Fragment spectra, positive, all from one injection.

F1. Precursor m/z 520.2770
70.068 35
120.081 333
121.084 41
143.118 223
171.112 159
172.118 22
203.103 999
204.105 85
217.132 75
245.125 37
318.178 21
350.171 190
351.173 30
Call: Likely formula C25H37N5O7 ([M+H]+, ion C25H38N5O7+). Confidence 1.00. Retention 3.5 min.
Peak formulas, by exact mass: 120.081 C8H10N+; 143.118 C7H15N2O+; 203.103 C8H15N2O4+

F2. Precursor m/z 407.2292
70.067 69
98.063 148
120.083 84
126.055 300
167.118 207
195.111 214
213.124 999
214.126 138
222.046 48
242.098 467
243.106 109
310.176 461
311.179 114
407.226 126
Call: Likely formula C20H30N4O5 ([M+H]+, ion C20H31N4O5+). Confidence 0.97. Retention 0.6 min.
Peak formulas, by exact mass: 126.055 C6H8NO2+; 213.124 C10H17N2O3+; 243.106 C18H13N+•; 310.176 C15H24N3O4+; 407.226 precursor
Chance of each structure for C20H30N4O5 [M+H]+: O=C(O)C1CCCN1C(=O)C1CCCN1C(=O)C1CCCN1C(=O)C1CCCN1 (in silico): 0.22; O=C(OC(=O)C1CCCN1C(=O)C1CCCN1)C1CCCN1C(=O)C1CCCN1: 0.04; not listed: 0.74

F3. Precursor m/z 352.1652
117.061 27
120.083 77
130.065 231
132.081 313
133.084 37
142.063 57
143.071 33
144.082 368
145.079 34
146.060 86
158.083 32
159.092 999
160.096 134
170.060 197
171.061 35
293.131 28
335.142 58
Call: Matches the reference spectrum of Trp-Phe. Formula C20H21N3O3, ion [M+H]+, structure NC(Cc1c[nH]c2ccccc12)C(=O)NC(Cc1ccccc1)C(=O)O. Isomers are not excluded. Retention 3.9 min.
Peak formulas, by exact mass: 130.065 C9H8N+ indolylmethyl (quinolinium); 132.081 C9H10N+; 144.082 C10H10N+; 146.060 C9H8NO+; 159.092 C10H11N2+ tryptophan immonium; 170.060 C11H8NO+; 335.142 C20H19N2O3+

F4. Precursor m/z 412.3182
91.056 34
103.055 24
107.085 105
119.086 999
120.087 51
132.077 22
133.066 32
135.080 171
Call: No confident match or formula. Retention 6.3 min.

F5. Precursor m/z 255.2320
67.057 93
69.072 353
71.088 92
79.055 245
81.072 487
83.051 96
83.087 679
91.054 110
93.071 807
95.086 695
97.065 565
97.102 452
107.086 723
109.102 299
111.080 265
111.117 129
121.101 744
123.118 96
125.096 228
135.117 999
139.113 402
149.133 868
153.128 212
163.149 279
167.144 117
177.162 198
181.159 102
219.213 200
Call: Ion formula C16H31O2+; adduct and structure open. Confidence 1.00. Retention 6.9 min.
Peak formulas, by exact mass: 79.055 C6H7+; 91.054 C7H7+; 93.071 C7H9+; 95.086 C7H11+; 97.065 C6H9O+; 97.102 C7H13+; 107.086 C8H11+; 109.102 C8H13+; 111.117 C8H15+; 121.101 C9H13+; 123.118 C9H15+; 125.096 C8H13O+; 135.117 C10H15+; 139.113 C9H15O+; 153.128 C10H17O+; 167.144 C11H19O+; 181.159 C12H21O+; 219.213 C16H27+

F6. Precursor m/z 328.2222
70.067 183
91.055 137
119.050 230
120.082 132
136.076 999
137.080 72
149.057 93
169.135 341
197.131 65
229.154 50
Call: Likely formula C16H29N3O4 ([M+H]+, ion C16H30N3O4+). Confidence 0.91. Retention 3.1 min.
Peak formulas, by exact mass: 91.055 C7H7+; 119.050 C8H7O+; 120.082 C8H10N+; 136.076 C8H10NO+; 149.057 C4H9N2O4+; 169.135 C9H17N2O+
Chance of each structure for C16H29N3O4 [M+H]+: Pro-Val-Ile, CCC(C)C(NC(=O)C(NC(=O)C1CCCN1)C(C)C)C(=O)O: 0.08; Diprotin B, CC(C)CC(NC(=O)C1CCCN1C(=O)C(N)C(C)C)C(=O)O: 0.05; not listed: 0.87

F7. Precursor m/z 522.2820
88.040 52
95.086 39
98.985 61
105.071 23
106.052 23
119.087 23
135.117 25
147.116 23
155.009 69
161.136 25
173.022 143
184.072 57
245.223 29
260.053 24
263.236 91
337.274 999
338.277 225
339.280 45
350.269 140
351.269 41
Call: Ion formula C24H45NO9P+; adduct and structure open. Confidence 1.00. Retention 6.7 min.
Peak formulas, by exact mass: 88.040 C3H6NO2+; 98.985 H4O4P+; 173.022 C3H10O6P+; 337.274 C21H37O3+; 351.269 C18H40O4P+

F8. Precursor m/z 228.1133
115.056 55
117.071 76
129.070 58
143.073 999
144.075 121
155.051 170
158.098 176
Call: Likely formula C13H13N3O ([M+H]+, ion C13H14N3O+). Confidence 0.99. Retention 4.1 min.
Peak formulas, by exact mass: 117.071 C9H9+; 129.070 C10H9+; 143.073 C10H9N+•; 155.051 C11H7O+; 158.098 C11H12N+
Chance of each structure for C13H13N3O [M+H]+: CN1C(=CC=Cc2ccccc2)C(=O)N=C1N (in silico): 0.11; not listed: 0.89

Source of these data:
Source given for the study: food metagenome
MS platform: maXis
Extract: ethanol-water
Material: food
Method: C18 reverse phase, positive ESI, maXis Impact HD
Project: GFOP - Food - Plate1-26;28
